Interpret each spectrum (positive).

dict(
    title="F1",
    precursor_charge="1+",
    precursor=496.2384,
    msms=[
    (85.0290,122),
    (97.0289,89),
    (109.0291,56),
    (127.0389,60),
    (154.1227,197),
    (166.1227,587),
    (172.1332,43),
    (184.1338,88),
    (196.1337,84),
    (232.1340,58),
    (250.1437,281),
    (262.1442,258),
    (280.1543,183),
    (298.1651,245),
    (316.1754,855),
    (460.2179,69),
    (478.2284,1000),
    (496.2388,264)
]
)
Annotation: Likely formula C21H37NO12 ([M+H]+, ion C21H38NO12+). Likely class: Organooxygen compounds. (p = 0.97). Retention 1.1 min.
Assigned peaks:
85.0290: C4H5O2+
97.0289: C5H5O2+
109.0291: C6H5O2+
127.0389: C6H7O3+
154.1227: C9H16NO+
166.1227: C10H16NO+
172.1332: C9H18NO2+
184.1338: C10H18NO2+
196.1337: C11H18NO2+
232.1340: C14H18NO2+
250.1437: C14H20NO3+
262.1442: C15H20NO3+
298.1651: C15H24NO5+
316.1754: C15H26NO6+
460.2179: C21H34NO10+ (loss of 2 H2O)
478.2284: C21H36NO11+ (loss of H2O)
496.2388: precursor

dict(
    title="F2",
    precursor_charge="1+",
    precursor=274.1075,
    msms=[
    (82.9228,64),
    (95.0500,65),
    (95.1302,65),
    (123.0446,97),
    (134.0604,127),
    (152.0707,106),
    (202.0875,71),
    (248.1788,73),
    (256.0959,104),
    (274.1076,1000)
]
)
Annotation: Likely formula C15H15NO4 ([M+H]+, ion C15H16NO4+). (p = 0.95). Retention 1.1 min.
Structure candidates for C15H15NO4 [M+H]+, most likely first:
0.30 Zelandopam, Oc1ccc(C2CNCc3c2ccc(O)c3O)cc1O
0.06 COC(=O)c1ccc(NCc2cc(O)ccc2O)cc1
0.64 something else
Assigned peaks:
95.0500: C6H7O+
123.0446: C7H7O2+
134.0604: C8H8NO+
152.0707: C8H10NO2+
202.0875: C12H12NO2+ (loss of C3H4O2)
274.1076: precursor

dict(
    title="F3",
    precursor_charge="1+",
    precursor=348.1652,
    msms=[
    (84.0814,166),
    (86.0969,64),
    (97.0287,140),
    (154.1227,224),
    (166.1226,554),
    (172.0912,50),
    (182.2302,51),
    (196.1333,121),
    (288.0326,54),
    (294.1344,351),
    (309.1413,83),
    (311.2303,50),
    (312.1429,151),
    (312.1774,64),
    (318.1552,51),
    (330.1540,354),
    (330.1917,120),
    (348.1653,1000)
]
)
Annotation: The ion is C15H26NO8+. (p = 0.99). Retention 1.2 min.
Structure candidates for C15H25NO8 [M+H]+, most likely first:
0.16 O=C(O)CC1(CNC(=O)C2OC(O)C(O)C(O)C2O)CCCCC1 (in silico)
0.84 something else
Assigned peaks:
84.0814: C5H10N+
86.0969: C5H12N+
97.0287: C5H5O2+
154.1227: C9H16NO+
166.1226: C10H16NO+
196.1333: C11H18NO2+
294.1344: C15H20NO5+ (loss of 3 H2O)
318.1552: C14H24NO7+ (loss of CH2O)
348.1653: precursor

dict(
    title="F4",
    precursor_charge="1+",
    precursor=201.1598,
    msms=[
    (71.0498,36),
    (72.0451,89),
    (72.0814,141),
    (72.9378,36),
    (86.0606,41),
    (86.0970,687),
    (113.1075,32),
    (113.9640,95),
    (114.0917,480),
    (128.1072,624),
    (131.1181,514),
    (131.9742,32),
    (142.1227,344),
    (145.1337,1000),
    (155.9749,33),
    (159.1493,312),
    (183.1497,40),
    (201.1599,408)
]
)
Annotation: Likely formula C10H20N2O2 ([M+H]+, ion C10H21N2O2+). Likely class: Carboxylic acids and derivatives. (p = 0.96). Retention 1.3 min.
Structure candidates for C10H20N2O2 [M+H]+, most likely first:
0.12 CCC(=O)NCCCCCNC(C)=O (in silico)
0.88 something else
Assigned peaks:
72.0451: C3H6NO+
72.0814: C4H10N+
86.0606: C4H8NO+
86.0970: C5H12N+
114.0917: C6H12NO+ (loss of C4H9NO)
128.1072: C7H14NO+ (loss of C3H7NO)
131.1181: C6H15N2O+ (loss of C4H6O)
142.1227: C8H16NO+ (loss of C2H5NO)
145.1337: C7H17N2O+ (loss of C3H4O)
159.1493: C8H19N2O+ (loss of C2H2O)
201.1599: precursor

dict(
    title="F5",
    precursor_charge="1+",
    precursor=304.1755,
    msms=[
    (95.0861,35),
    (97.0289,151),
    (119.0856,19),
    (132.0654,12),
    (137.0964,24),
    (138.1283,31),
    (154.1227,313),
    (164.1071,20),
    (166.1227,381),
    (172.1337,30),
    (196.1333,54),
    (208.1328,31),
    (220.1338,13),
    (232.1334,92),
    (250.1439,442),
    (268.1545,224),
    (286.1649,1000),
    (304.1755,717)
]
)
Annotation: Likely formula C14H25NO6 ([M+H]+, ion C14H26NO6+). (p = 0.99). Retention 1.3 min.
Structure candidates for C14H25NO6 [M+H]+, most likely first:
0.14 O=C(O)CC1(CNCC2(O)OCC(O)C2O)CCCCC1 (in silico)
0.03 CC(C)CC1CC(=O)N(CC2(O)OCC(O)C(O)C2O)C1
0.83 something else
Assigned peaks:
97.0289: C5H5O2+
154.1227: C9H16NO+
166.1227: C10H16NO+
196.1333: C11H18NO2+
232.1334: C14H18NO2+ (loss of H8O4)
250.1439: C14H20NO3+ (loss of 3 H2O)
268.1545: C14H22NO4+ (loss of 2 H2O)
286.1649: C14H24NO5+ (loss of H2O)
304.1755: precursor

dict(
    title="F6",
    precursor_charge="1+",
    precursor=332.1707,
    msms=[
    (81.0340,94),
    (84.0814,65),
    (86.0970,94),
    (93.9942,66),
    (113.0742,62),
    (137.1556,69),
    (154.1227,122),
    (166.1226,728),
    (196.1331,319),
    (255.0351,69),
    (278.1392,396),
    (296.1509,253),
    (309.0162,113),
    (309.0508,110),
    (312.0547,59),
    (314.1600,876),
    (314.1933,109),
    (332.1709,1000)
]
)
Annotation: Best ion formula, uncertain: C15H26NO7+. (p = 0.76). Retention 1.5 min.
Assigned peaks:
81.0340: C5H5O+
84.0814: C5H10N+
86.0970: C5H12N+
154.1227: C9H16NO+
166.1226: C10H16NO+
196.1331: C11H18NO2+
278.1392: C15H20NO4+ (loss of 3 H2O)
296.1509: C15H22NO5+ (loss of 2 H2O)
314.1600: C15H24NO6+ (loss of H2O)
332.1709: precursor

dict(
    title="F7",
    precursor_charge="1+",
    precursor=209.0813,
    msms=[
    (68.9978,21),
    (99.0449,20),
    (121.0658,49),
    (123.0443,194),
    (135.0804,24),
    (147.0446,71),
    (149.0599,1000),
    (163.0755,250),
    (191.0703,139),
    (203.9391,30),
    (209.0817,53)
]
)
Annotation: The ion is C11H13O4+. (p = 1.00). Retention 1.9 min.
Assigned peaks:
121.0658: C8H9O+ (loss of C3H4O3)
123.0443: C7H7O2+ (loss of C4H6O2)
147.0446: C9H7O2+ (loss of C2H6O2)
149.0599: C9H9O2+ (loss of C2H4O2)
163.0755: C10H11O2+ (loss of CH2O2)
191.0703: C11H11O3+ (loss of H2O)
209.0817: precursor

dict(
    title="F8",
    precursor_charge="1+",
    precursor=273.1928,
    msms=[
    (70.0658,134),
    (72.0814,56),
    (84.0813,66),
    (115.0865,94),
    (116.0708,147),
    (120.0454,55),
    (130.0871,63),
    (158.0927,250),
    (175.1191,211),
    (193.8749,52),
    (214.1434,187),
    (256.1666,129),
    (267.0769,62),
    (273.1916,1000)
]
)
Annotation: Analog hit: a known compound | CCCCCCCCCCC(=O)NC(Cc1c[nH]cn1)C(=O)O | [M+NH4]+ | delta -68.0626 | -C5H8. That gives C12H21N3O3 ([M+NH4]+). The scaffold is a hypothesis. Retention 1.9 min.
Assigned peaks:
70.0658: C4H8N+
115.0865: C5H11N2O+
116.0708: C5H10NO2+
158.0927: C6H12N3O2+
175.1191: C6H15N4O2+ (loss of C6H10O)
214.1434: C11H20NO3+ (loss of CH5N3)
256.1666: C12H22N3O3+ (loss of NH3)
273.1916: precursor

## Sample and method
Organism or sample type: Homo sapiens
MS platform: Q Exactive
Material: feces
Treatment: anti-inflammatory diet
Clinical group: rheumatoid arthritis
Method: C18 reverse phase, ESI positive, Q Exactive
Time: visit T2
Extract: methanol-water (1:1)
Title: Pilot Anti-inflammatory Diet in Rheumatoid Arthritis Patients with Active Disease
Keywords: rheumatoid arthritis, diet
Repository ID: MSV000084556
